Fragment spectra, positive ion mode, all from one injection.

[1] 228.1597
67.0565 [83]
79.0547 [57] = C6H7+
94.0667 [171]
95.0514 [53]
95.0869 [92]
96.0458 [45]
105.0717 [61]
112.0765 [368] = C6H10NO+
117.0701 [41] = C9H9+
122.0610 [80] = C7H8NO+
133.1018 [59] = C10H13+ loss of C2H9NO3
138.0916 [50] = C8H12NO+ loss of C4H10O2
140.0699 [188]
147.1174 [152] = C11H15+ loss of CH7NO3
152.1065 [41] = C9H14NO+ loss of C3H8O2
154.1229 [197] = C9H16NO+ loss of C3H6O2
166.1235 [92] = C10H16NO+ loss of C2H6O2
168.1391 [51] = C10H18NO+ loss of C2H4O2
175.1121 [112] = C12H15O+ loss of 2 H2O + NH3
182.1183 [255] = C10H16NO2+ loss of C2H6O
184.1353 [90]
193.1233 [102] = C12H17O2+ loss of H2O + NH3
193.1605 [39]
194.1542 [78]
195.1650 [64]
210.1502 [60] = C12H20NO2+ loss of H2O
211.1342 [78] = C12H19O3+ loss of NH3
228.1591 [999] = C12H22NO3+ (precursor)
-> Composition C12H22NO3+; not identified further. Estimated probability 0.99. Retention time: 34 s.
Candidates for C12H18O3 [M+NH4]+, with the chance of each: Jasmonic acid, CCC=CCC1C(=O)CCC1CC(=O)O 0.19; none of these 0.81

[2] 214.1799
55.0580 [35]
67.0570 [42]
84.0456 [61] = C4H6NO+
95.0865 [33]
100.1134 [72]
126.1268 [74]
128.1076 [33]
154.1229 [999] = C9H16NO+ loss of C3H8O
155.1075 [92] = C9H15O2+ loss of C3H9N
172.1332 [113] = C9H18NO2+ loss of C3H6
196.1709 [93] = C12H22NO+ loss of H2O
214.1805 [560] = C12H24NO2+ (precursor)
-> Composition C12H24NO2+; not identified further. Estimated probability 0.93. Retention time: 36 s.

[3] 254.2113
59.0646 [46]
80.0517 [650]
96.0840 [50]
98.0615 [52]
116.9679 [62]
117.9716 [48]
127.0900 [33]
151.1128 [111] = C10H15O+
152.1221 [44]
192.1726 [88]
194.1222 [43]
194.1538 [999] = C12H20NO+ loss of C3H8O
195.0371 [49]
196.0392 [114]
209.1548 [64] = C13H21O2+ loss of C2H7N
212.1321 [79]
219.1402 [46]
236.1644 [69]
236.1997 [49]
236.2197 [196]
237.1490 [64]
237.1871 [68]
254.2125 [832] = C15H28NO2+ (precursor)
-> Composition C15H28NO2+; not identified further. Estimated probability 0.98. Retention time: 46 s.

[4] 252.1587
97.0654 [18] = C6H9O+
123.0804 [29] = C8H11O+
132.0832 [20]
134.0593 [26]
136.0757 [39] = C8H10NO+
137.0682 [18]
149.0277 [22]
150.0538 [19]
150.0924 [18] = C9H12NO+
162.0568 [25]
164.0712 [27] = C9H10NO2+ loss of C5H12O
164.1074 [38] = C10H14NO+ loss of C4H8O2
164.1420 [29]
165.1271 [20] = C11H17O+ loss of C3H5NO2
176.1076 [18] = C11H14NO+ loss of C3H8O2
183.0741 [20]
188.0727 [23]
189.0595 [18]
192.0677 [49]
206.1537 [385] = C13H20NO+ loss of CH2O2
207.1017 [23] = C12H15O3+ loss of C2H7N
210.0762 [27]
224.1649 [45] = C13H22NO2+ loss of CO
234.0820 [33]
234.1205 [33]
234.1477 [260]
235.1047 [26]
252.1599 [999] = C14H22NO3+ (precursor)
-> Composition C14H22NO3+; not identified further. Estimated probability 0.94. Retention time: 23 s.

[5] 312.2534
67.0573 [74]
69.0742 [51]
93.0704 [59] = C7H9+
95.0871 [75]
112.1132 [42] = C7H14N+
121.1010 [38] = C9H13+
128.1448 [38]
139.1122 [319] = C9H15O+
141.1277 [154] = C9H17O+
151.1122 [39] = C10H15O+
153.1370 [37]
156.1374 [350]
165.1304 [36]
171.1040 [47]
177.1512 [39]
178.1570 [50]
192.1379 [79]
212.1634 [41]
250.2159 [130] = C16H28NO+ loss of C2H6O2
251.2149 [47]
252.2154 [158]
268.2275 [63] = C16H30NO2+ loss of C2H4O
276.2317 [227] = C18H30NO+ loss of 2 H2O
277.1770 [56]
277.2164 [327] = C18H29O2+ loss of H2O + NH3
294.2433 [826] = C18H32NO2+ loss of H2O
295.2271 [224] = C18H31O3+ loss of NH3
312.2526 [999] = C18H34NO3+ (precursor)
-> Composition C18H34NO3+; not identified further. Estimated probability 0.97. Retention time: 49 s.

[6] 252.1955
68.0518 [18]
80.0514 [169]
82.0659 [33] = C5H8N+
96.0484 [36]
98.0617 [157]
122.0613 [24] = C7H8NO+
124.0762 [21] = C7H10NO+
132.0791 [23]
133.0901 [21]
152.1328 [16]
153.1393 [22]
164.0713 [15]
164.1069 [17] = C10H14NO+ loss of C5H12O
164.1460 [24]
165.1376 [23]
166.1252 [35]
190.1593 [274] = C13H20N+ loss of C2H6O2
192.1359 [49]
193.0878 [22]
208.1696 [162] = C13H22NO+ loss of C2H4O
210.1101 [26]
211.0705 [15]
220.1568 [18]
234.1571 [16]
234.1852 [150] = C15H24NO+ loss of H2O
235.1313 [18]
235.1722 [37]
252.1966 [999] = C15H26NO2+ (precursor)
-> Composition C15H26NO2+; not identified further. Estimated probability 0.99. Retention time: 39 s.

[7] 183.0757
65.0414 [45]
67.0573 [41]
92.0507 [100] = C6H6N+ loss of C2H5NO3
94.0661 [33]
109.0761 [62] = C6H9N2+ loss of C2H2O3
120.0449 [54] = C7H6NO+ loss of CH5NO2
123.0547 [31]
137.0713 [999] = C7H9N2O+ loss of CH2O2
165.0659 [541] = C8H9N2O2+ loss of H2O
183.0767 [494] = C8H11N2O3+ (precursor)
-> Likely formula C8H10N2O3 ([M+H]+, ion C8H11N2O3+). Estimated probability 0.95. Retention time: 23 s.

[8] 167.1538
54.0368 [18]
56.0542 [11]
68.0518 [10]
69.0492 [15]
69.0714 [7]
70.0696 [11]
79.0585 [7]
81.0458 [21] = C4H5N2+ loss of C6H14
82.0543 [13]
95.0614 [69] = C5H7N2+ loss of C5H12
96.0683 [23]
97.0774 [19]
109.0758 [27] = C6H9N2+ loss of C4H10
110.0457 [5]
110.0844 [116]
111.0514 [6]
123.0544 [11]
123.0914 [38] = C7H11N2+ loss of C3H8
124.0668 [10]
124.0991 [10]
139.1237 [12] = C8H15N2+ loss of C2H4
152.1292 [6]
152.1366 [7]
165.1039 [8]
167.1545 [999] = C10H19N2+ (precursor)
-> Composition C10H19N2+; not identified further. Estimated probability 0.99. Retention time: 33 s.

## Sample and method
Study organism: Homo sapiens/Rattus norvegicus
Study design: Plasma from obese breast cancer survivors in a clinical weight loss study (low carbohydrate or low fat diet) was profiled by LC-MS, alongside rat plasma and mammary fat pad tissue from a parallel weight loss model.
Method: QTOF positive mode
Dataset: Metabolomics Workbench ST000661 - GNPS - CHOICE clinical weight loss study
